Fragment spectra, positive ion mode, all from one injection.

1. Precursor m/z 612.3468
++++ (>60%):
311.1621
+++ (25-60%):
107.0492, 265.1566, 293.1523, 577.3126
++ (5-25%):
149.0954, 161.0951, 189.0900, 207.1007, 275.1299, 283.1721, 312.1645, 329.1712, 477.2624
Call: C35H50NO8+; most likely C35H46O8 as [M+NH4]+. No structure assigned. (p = 0.96). Eluted at 10.5 min.
Annotated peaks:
- 107.0492 C7H7O+
- 149.0954 C10H13O+
- 161.0951 C11H13O+
- 189.0900 C12H13O2+
- 207.1007 C12H15O3+
- 265.1566 C19H21O+
- 283.1721 C12H27O7+
- 293.1523 C20H21O2+
- 311.1621 C20H23O3+
- 329.1712 C20H25O4+
- 477.2624 C30H37O5+
- 577.3126 C35H45O7+ loss of H2O + NH3

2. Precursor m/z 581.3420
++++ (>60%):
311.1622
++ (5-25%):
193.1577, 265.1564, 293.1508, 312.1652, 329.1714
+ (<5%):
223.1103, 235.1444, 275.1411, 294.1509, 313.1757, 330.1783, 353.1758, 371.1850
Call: Ion formula C35H49O7+; adduct and structure open. (p = 0.98). Eluted at 10.7 min.
Annotated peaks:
- 193.1577 C13H21O+
- 265.1564 C19H21O+
- 293.1508 C20H21O2+
- 311.1622 C20H23O3+
- 313.1757 C20H25O3+
- 329.1714 C20H25O4+

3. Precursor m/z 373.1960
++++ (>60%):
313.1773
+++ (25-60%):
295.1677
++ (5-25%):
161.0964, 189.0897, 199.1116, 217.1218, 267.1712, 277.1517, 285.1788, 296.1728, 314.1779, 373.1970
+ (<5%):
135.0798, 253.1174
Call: Ion formula C22H29O5+; adduct and structure open. (p = 1.00). Eluted at 10.8 min.
Annotated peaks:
- 135.0798 C9H11O+
- 161.0964 C11H13O+
- 189.0897 C12H13O2+
- 199.1116 C14H15O+
- 217.1218 C14H17O2+
- 267.1712 C19H23O+
- 295.1677 C20H23O2+ loss of C2H6O3
- 313.1773 C20H25O3+ loss of C2H4O2
- 373.1970 C22H29O5+ (precursor)

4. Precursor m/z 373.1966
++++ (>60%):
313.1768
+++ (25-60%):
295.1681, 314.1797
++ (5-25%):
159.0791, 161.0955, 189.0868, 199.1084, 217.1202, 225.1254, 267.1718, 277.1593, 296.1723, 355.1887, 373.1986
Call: Ion formula C22H29O5+; adduct and structure open. (p = 1.00). Eluted at 10.8 min.
Annotated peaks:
- 159.0791 C11H11O+
- 161.0955 C11H13O+
- 217.1202 C14H17O2+
- 225.1254 C16H17O+
- 267.1718 C19H23O+
- 277.1593 C20H21O+ loss of C2H8O4
- 295.1681 C20H23O2+ loss of C2H6O3
- 313.1768 C20H25O3+ loss of C2H4O2
- 355.1887 C22H27O4+ loss of H2O
- 373.1986 C22H29O5+ (precursor)

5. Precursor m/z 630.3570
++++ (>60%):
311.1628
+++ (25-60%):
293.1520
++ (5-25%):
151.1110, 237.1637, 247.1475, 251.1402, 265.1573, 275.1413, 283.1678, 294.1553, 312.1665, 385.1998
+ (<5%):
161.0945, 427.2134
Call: C35H52NO9+; most likely C35H48O9 as [M+NH4]+. No structure assigned. (p = 0.99). Eluted at 11.0 min.
Annotated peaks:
- 151.1110 C10H15O+
- 161.0945 C11H13O+
- 237.1637 C18H21+
- 247.1475 C19H19+
- 251.1402 C18H19O+
- 265.1573 C19H21O+
- 275.1413 C20H19O+
- 283.1678 C19H23O2+
- 293.1520 C20H21O2+
- 311.1628 C20H23O3+
- 385.1998 C23H29O5+
- 427.2134 C25H31O6+

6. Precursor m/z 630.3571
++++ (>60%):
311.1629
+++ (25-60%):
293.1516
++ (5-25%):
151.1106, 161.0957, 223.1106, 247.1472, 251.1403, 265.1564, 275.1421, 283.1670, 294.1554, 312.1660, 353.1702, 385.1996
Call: C35H52NO9+; most likely C35H48O9 as [M+NH4]+. No structure assigned. Likely class: Prenol lipids. (p = 0.99). Eluted at 11.0 min.
Annotated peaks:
- 151.1106 C10H15O+
- 161.0957 C11H13O+
- 223.1106 C16H15O+
- 247.1472 C19H19+
- 251.1403 C18H19O+
- 265.1564 C19H21O+
- 275.1421 C20H19O+
- 283.1670 C19H23O2+
- 293.1516 C20H21O2+
- 311.1629 C20H23O3+
- 353.1702 C22H25O4+
- 385.1996 C23H29O5+

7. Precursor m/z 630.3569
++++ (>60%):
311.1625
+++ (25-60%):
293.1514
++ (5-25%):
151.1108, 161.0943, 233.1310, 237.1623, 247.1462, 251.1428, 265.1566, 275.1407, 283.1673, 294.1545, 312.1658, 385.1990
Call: C35H52NO9+; most likely C35H48O9 as [M+NH4]+. No structure assigned. (p = 0.99). Eluted at 11.0 min.
Annotated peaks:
- 151.1108 C10H15O+
- 161.0943 C11H13O+
- 233.1310 C18H17+
- 237.1623 C18H21+
- 247.1462 C19H19+
- 251.1428 C18H19O+
- 265.1566 C19H21O+
- 275.1407 C20H19O+
- 283.1673 C19H23O2+
- 293.1514 C20H21O2+
- 311.1625 C20H23O3+
- 385.1990 C23H29O5+

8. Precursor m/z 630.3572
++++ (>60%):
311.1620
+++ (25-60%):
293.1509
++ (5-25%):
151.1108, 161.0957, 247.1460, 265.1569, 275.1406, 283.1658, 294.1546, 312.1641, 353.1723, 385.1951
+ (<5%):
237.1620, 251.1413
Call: C35H52NO9+; most likely C35H48O9 as [M+NH4]+. No structure assigned. (p = 0.99). Eluted at 11.0 min.
Annotated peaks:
- 151.1108 C10H15O+
- 161.0957 C11H13O+
- 237.1620 C18H21+
- 247.1460 C19H19+
- 251.1413 C18H19O+
- 265.1569 C19H21O+
- 275.1406 C20H19O+
- 283.1658 C19H23O2+
- 293.1509 C20H21O2+
- 311.1620 C20H23O3+
- 353.1723 C22H25O4+

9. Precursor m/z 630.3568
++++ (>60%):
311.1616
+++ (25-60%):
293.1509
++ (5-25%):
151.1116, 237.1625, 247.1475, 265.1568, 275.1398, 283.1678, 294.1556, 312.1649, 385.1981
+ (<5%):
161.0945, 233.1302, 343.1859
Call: C35H52NO9+; most likely C35H48O9 as [M+NH4]+. No structure assigned. (p = 0.99). Eluted at 11.0 min.
Annotated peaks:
- 151.1116 C10H15O+
- 161.0945 C11H13O+
- 233.1302 C18H17+
- 237.1625 C18H21+
- 247.1475 C19H19+
- 265.1568 C19H21O+
- 275.1398 C20H19O+
- 283.1678 C19H23O2+
- 293.1509 C20H21O2+
- 311.1616 C20H23O3+
- 385.1981 C23H29O5+

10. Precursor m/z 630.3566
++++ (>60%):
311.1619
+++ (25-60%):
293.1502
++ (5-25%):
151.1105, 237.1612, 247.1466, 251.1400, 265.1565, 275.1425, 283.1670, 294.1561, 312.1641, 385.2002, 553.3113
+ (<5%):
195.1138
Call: C35H52NO9+; most likely C35H48O9 as [M+NH4]+. No structure assigned. Likely class: Prenol lipids. (p = 0.99). Eluted at 11.1 min.
Annotated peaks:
- 151.1105 C10H15O+
- 237.1612 C18H21+
- 247.1466 C19H19+
- 251.1400 C18H19O+
- 265.1565 C19H21O+
- 275.1425 C20H19O+
- 283.1670 C19H23O2+
- 293.1502 C20H21O2+
- 311.1619 C20H23O3+
- 385.2002 C23H29O5+
- 553.3113 C33H45O7+ loss of C2H7NO2

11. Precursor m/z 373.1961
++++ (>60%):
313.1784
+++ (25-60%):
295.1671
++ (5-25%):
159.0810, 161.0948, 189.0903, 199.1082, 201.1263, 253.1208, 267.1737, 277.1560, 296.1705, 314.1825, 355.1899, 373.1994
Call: Ion formula C22H29O5+; adduct and structure open. (p = 1.00). Eluted at 11.2 min.
Annotated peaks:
- 159.0810 C11H11O+
- 161.0948 C11H13O+
- 189.0903 C12H13O2+
- 201.1263 C14H17O+
- 253.1208 C17H17O2+
- 267.1737 C19H23O+
- 277.1560 C20H21O+ loss of C2H8O4
- 295.1671 C20H23O2+ loss of C2H6O3
- 313.1784 C20H25O3+ loss of C2H4O2
- 355.1899 C22H27O4+ loss of H2O
- 373.1994 C22H29O5+ (precursor)

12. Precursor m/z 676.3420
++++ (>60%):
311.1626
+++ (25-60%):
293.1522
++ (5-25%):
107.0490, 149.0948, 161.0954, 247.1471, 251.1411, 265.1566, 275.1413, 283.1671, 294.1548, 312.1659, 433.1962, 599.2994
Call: C39H50NO9+; most likely C39H46O9 as [M+NH4]+. No structure assigned. (p = 0.98). Eluted at 11.6 min.
Annotated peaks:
- 107.0490 C7H7O+
- 149.0948 C10H13O+
- 161.0954 C11H13O+
- 247.1471 C19H19+
- 251.1411 C18H19O+
- 265.1566 C19H21O+
- 275.1413 C20H19O+
- 283.1671 C19H23O2+
- 293.1522 C20H21O2+
- 311.1626 C20H23O3+
- 433.1962 C27H29O5+
- 599.2994 C37H43O7+ loss of C2H7NO2

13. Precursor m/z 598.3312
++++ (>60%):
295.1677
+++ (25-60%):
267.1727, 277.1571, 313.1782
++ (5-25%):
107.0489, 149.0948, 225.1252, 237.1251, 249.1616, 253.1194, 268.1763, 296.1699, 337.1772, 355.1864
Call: C34H48NO8+; most likely C34H44O8 as [M+NH4]+. No structure assigned. (p = 0.99). Eluted at 11.7 min.
Annotated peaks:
- 107.0489 C7H7O+
- 149.0948 C10H13O+
- 225.1252 C16H17O+
- 237.1251 C17H17O+
- 249.1616 C19H21+
- 253.1194 C17H17O2+
- 267.1727 C19H23O+
- 277.1571 C20H21O+
- 295.1677 C20H23O2+
- 313.1782 C20H25O3+
- 337.1772 C22H25O3+
- 355.1864 C22H27O4+

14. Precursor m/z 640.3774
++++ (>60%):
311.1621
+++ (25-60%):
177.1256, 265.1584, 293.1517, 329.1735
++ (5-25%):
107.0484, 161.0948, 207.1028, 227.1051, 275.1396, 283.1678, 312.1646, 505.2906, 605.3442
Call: C37H54NO8+; most likely C37H50O8 as [M+NH4]+. No structure assigned. (p = 0.99). Eluted at 11.9 min.
Annotated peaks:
- 107.0484 C7H7O+
- 161.0948 C11H13O+
- 177.1256 C12H17O+
- 207.1028 C12H15O3+
- 227.1051 C15H15O2+
- 265.1584 C19H21O+
- 275.1396 C20H19O+
- 283.1678 C19H23O2+
- 293.1517 C20H21O2+
- 311.1621 C20H23O3+
- 329.1735 C20H25O4+
- 505.2906 C32H41O5+
- 605.3442 C37H49O7+ loss of H2O + NH3

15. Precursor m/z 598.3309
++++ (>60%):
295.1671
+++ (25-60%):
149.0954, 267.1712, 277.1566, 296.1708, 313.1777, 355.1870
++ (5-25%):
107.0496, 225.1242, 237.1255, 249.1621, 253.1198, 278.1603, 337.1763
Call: C34H48NO8+; most likely C34H44O8 as [M+NH4]+. No structure assigned. (p = 0.99). Eluted at 11.9 min.
Annotated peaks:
- 107.0496 C7H7O+
- 149.0954 C10H13O+
- 237.1255 C17H17O+
- 249.1621 C19H21+
- 253.1198 C17H17O2+
- 267.1712 C19H23O+
- 277.1566 C20H21O+
- 295.1671 C20H23O2+
- 313.1777 C20H25O3+
- 337.1763 C22H25O3+
- 355.1870 C22H27O4+

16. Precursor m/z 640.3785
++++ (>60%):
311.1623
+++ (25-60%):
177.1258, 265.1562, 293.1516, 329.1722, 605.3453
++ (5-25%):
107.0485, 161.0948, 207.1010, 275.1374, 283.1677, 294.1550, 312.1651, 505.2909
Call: C37H54NO8+; most likely C37H50O8 as [M+NH4]+. No structure assigned. Likely class: Prenol lipids. (p = 0.99). Eluted at 12.0 min.
Annotated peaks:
- 107.0485 C7H7O+
- 161.0948 C11H13O+
- 177.1258 C12H17O+
- 207.1010 C12H15O3+
- 265.1562 C19H21O+
- 283.1677 C19H23O2+
- 293.1516 C20H21O2+
- 311.1623 C20H23O3+
- 329.1722 C20H25O4+
- 505.2909 C32H41O5+
- 605.3453 C37H49O7+ loss of H2O + NH3

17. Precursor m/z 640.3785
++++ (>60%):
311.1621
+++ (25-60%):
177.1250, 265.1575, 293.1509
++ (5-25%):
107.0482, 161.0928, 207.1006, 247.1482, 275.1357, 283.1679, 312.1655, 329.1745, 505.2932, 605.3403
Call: C37H54NO8+; most likely C37H50O8 as [M+NH4]+. No structure assigned. (p = 0.98). Eluted at 12.0 min.
Annotated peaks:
- 107.0482 C7H7O+
- 177.1250 C12H17O+
- 207.1006 C12H15O3+
- 247.1482 C19H19+
- 265.1575 C19H21O+
- 283.1679 C19H23O2+
- 293.1509 C20H21O2+
- 311.1621 C20H23O3+
- 329.1745 C20H25O4+
- 505.2932 C32H41O5+
- 605.3403 C37H49O7+ loss of H2O + NH3

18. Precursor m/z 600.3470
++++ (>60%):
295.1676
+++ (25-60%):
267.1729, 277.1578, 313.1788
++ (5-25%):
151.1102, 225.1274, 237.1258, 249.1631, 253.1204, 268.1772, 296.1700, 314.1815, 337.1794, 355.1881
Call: C34H50NO8+; most likely C34H46O8 as [M+NH4]+. No structure assigned. (p = 0.99). Eluted at 12.4 min.
Annotated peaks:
- 151.1102 C10H15O+
- 225.1274 C16H17O+
- 237.1258 C17H17O+
- 249.1631 C19H21+
- 253.1204 C17H17O2+
- 267.1729 C19H23O+
- 277.1578 C20H21O+
- 295.1676 C20H23O2+
- 313.1788 C20H25O3+
- 337.1794 C22H25O3+
- 355.1881 C22H27O4+

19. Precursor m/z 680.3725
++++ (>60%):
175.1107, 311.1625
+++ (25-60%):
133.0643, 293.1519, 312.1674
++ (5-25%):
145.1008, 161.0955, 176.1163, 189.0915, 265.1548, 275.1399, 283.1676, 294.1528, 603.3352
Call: C39H54NO9+; most likely C39H50O9 as [M+NH4]+. No structure assigned. (p = 0.96). Eluted at 12.6 min.
Annotated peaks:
- 133.0643 C9H9O+
- 145.1008 C11H13+
- 161.0955 C11H13O+
- 175.1107 C12H15O+
- 189.0915 C12H13O2+
- 275.1399 C20H19O+
- 283.1676 C19H23O2+
- 293.1519 C20H21O2+
- 311.1625 C20H23O3+
- 603.3352 C37H47O7+ loss of C2H7NO2

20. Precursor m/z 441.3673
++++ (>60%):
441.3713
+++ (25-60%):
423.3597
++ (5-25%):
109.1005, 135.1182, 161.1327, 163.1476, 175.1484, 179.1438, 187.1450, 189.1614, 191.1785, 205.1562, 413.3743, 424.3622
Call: Ion formula C30H49O2+; adduct and structure open. (p = 1.00). Eluted at 12.9 min.
Annotated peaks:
- 109.1005 C8H13+
- 135.1182 C10H15+
- 161.1327 C12H17+
- 163.1476 C12H19+
- 175.1484 C13H19+
- 179.1438 C12H19O+
- 189.1614 C14H21+
- 191.1785 C14H23+
- 205.1562 C14H21O+
- 413.3743 C29H49O+ loss of CO
- 423.3597 C30H47O+ loss of H2O
- 441.3713 C30H49O2+ (precursor)

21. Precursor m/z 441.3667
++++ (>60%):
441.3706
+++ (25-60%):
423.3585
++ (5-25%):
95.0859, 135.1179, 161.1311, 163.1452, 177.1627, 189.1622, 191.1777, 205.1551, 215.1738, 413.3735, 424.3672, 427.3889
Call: Best formula C25H48N2O4 as [M+H]+; not identified further. Eluted at 12.9 min.
Annotated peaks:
- 95.0859 C7H11+
- 135.1179 C10H15+
- 161.1311 C12H17+
- 163.1452 C7H19N2O2+
- 177.1627 C13H21+
- 189.1622 C14H21+
- 191.1777 C14H23+
- 205.1551 C9H21N2O3+
- 215.1738 C11H23N2O2+
- 413.3735 C24H49N2O3+ loss of CO
- 423.3585 C25H47N2O3+ loss of H2O
- 441.3706 C25H49N2O4+ (precursor)

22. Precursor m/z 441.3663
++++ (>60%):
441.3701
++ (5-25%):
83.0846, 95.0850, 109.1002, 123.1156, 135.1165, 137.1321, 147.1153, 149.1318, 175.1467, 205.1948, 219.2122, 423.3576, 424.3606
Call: Level 4: C25H48N2O4 | [M+H]+. Eluted at 13.1 min.
Annotated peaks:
- 83.0846 C6H11+
- 95.0850 C7H11+
- 109.1002 C8H13+
- 123.1156 C9H15+
- 135.1165 C10H15+
- 137.1321 C10H17+
- 147.1153 C11H15+
- 149.1318 C11H17+
- 175.1467 C13H19+
- 205.1948 C15H25+
- 219.2122 C16H27+
- 423.3576 C25H47N2O3+ loss of H2O
- 441.3701 C25H49N2O4+ (precursor)

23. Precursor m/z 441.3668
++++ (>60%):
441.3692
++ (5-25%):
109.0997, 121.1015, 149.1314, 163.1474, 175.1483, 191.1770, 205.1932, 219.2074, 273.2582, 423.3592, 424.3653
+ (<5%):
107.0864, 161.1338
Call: Ion formula C30H49O2+; adduct and structure open. (p = 1.00). Eluted at 13.1 min.
Annotated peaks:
- 107.0864 C8H11+
- 109.0997 C8H13+
- 121.1015 C9H13+
- 149.1314 C11H17+
- 161.1338 C12H17+
- 163.1474 C12H19+
- 175.1483 C13H19+
- 191.1770 C14H23+
- 205.1932 C15H25+
- 273.2582 C20H33+
- 423.3592 C30H47O+ loss of H2O
- 441.3692 C30H49O2+ (precursor)

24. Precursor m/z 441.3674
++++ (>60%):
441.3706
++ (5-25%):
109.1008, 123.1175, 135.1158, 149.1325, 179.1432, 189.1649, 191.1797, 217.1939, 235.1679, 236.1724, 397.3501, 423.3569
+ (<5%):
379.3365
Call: C30H49O2+; most likely C30H48O2 as [M+H]+. No structure assigned. (p = 0.93). Eluted at 13.5 min.
Annotated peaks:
- 109.1008 C8H13+
- 123.1175 C9H15+
- 135.1158 C10H15+
- 149.1325 C11H17+
- 179.1432 C12H19O+
- 189.1649 C14H21+
- 191.1797 C14H23+
- 217.1939 C16H25+
- 235.1679 C15H23O2+
- 379.3365 C28H43+ loss of C2H6O2
- 397.3501 C28H45O+ loss of C2H4O
- 423.3569 C30H47O+ loss of H2O
- 441.3706 C30H49O2+ (precursor)

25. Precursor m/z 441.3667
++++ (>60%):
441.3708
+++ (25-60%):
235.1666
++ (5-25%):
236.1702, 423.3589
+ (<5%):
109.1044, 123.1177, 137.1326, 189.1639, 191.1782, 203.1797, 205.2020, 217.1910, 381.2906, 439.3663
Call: Level 4: C25H48N2O4 | [M+H]+. Eluted at 13.6 min.
Annotated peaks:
- 123.1177 C9H15+
- 137.1326 C10H17+
- 189.1639 C14H21+
- 191.1782 C14H23+
- 203.1797 C15H23+
- 217.1910 C11H25N2O2+
- 423.3589 C25H47N2O3+ loss of H2O
- 441.3708 C25H49N2O4+ (precursor)

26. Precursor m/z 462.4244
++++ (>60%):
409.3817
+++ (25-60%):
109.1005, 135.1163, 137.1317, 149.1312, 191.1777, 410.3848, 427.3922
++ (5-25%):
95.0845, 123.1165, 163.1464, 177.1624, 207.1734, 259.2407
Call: C30H56NO2+; most likely C30H52O2 as [M+NH4]+. No structure assigned. (p = 0.95). Eluted at 13.7 min.
Annotated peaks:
- 95.0845 C7H11+
- 109.1005 C8H13+
- 123.1165 C9H15+
- 135.1163 C10H15+
- 137.1317 C10H17+
- 149.1312 C11H17+
- 163.1464 C12H19+
- 177.1624 C13H21+
- 191.1777 C14H23+
- 207.1734 C14H23O+
- 259.2407 C19H31+
- 409.3817 C30H49+ loss of 2 H2O + NH3
- 427.3922 C30H51O+ loss of H2O + NH3

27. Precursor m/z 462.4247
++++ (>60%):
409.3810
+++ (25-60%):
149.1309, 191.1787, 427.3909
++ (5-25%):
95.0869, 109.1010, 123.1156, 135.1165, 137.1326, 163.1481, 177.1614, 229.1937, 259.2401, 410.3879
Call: C30H56NO2+; most likely C30H52O2 as [M+NH4]+. No structure assigned. (p = 0.95). Eluted at 13.7 min.
Annotated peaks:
- 95.0869 C7H11+
- 109.1010 C8H13+
- 123.1156 C9H15+
- 135.1165 C10H15+
- 137.1326 C10H17+
- 149.1309 C11H17+
- 163.1481 C12H19+
- 177.1614 C13H21+
- 191.1787 C14H23+
- 229.1937 C17H25+
- 259.2401 C19H31+
- 409.3810 C30H49+ loss of 2 H2O + NH3
- 427.3909 C30H51O+ loss of H2O + NH3

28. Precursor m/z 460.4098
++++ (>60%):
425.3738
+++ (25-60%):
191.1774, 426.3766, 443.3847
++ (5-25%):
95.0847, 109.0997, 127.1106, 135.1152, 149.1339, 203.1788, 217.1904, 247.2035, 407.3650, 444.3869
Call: Ion formula C30H54NO2+; adduct and structure open. (p = 0.98). Eluted at 13.9 min.
Annotated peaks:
- 95.0847 C7H11+
- 109.0997 C8H13+
- 127.1106 C8H15O+
- 135.1152 C10H15+
- 149.1339 C11H17+
- 191.1774 C14H23+
- 203.1788 C15H23+
- 247.2035 C17H27O+
- 407.3650 C30H47+ loss of 2 H2O + NH3
- 425.3738 C30H49O+ loss of H2O + NH3
- 443.3847 C30H51O2+ loss of NH3

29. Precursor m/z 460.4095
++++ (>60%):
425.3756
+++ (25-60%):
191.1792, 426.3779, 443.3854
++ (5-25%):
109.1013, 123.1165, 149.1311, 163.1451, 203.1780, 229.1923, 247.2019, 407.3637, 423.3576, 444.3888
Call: C30H54NO2+; most likely C30H50O2 as [M+NH4]+. No structure assigned. (p = 0.94). Eluted at 14.0 min.
Annotated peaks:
- 109.1013 C8H13+
- 123.1165 C9H15+
- 149.1311 C11H17+
- 191.1792 C14H23+
- 203.1780 C15H23+
- 229.1923 C17H25+
- 407.3637 C30H47+ loss of 2 H2O + NH3
- 425.3756 C30H49O+ loss of H2O + NH3
- 443.3854 C30H51O2+ loss of NH3

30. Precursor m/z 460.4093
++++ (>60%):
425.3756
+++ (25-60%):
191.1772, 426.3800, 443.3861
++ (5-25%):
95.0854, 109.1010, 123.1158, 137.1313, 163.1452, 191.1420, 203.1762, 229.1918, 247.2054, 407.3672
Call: C30H54NO2+; most likely C30H50O2 as [M+NH4]+. No structure assigned. (p = 0.93). Eluted at 14.0 min.
Annotated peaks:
- 95.0854 C7H11+
- 109.1010 C8H13+
- 123.1158 C9H15+
- 137.1313 C10H17+
- 191.1420 C13H19O+
- 191.1772 C14H23+
- 247.2054 C17H27O+
- 407.3672 C30H47+ loss of 2 H2O + NH3
- 425.3756 C30H49O+ loss of H2O + NH3
- 443.3861 C30H51O2+ loss of NH3

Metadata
Acquired on: Maxis II q-TOF
Preparation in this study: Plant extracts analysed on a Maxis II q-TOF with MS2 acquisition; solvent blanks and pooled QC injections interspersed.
Run type: pooled QC
Title: Various plant parts
Keywords: Euphorbia, LC-MS
Repository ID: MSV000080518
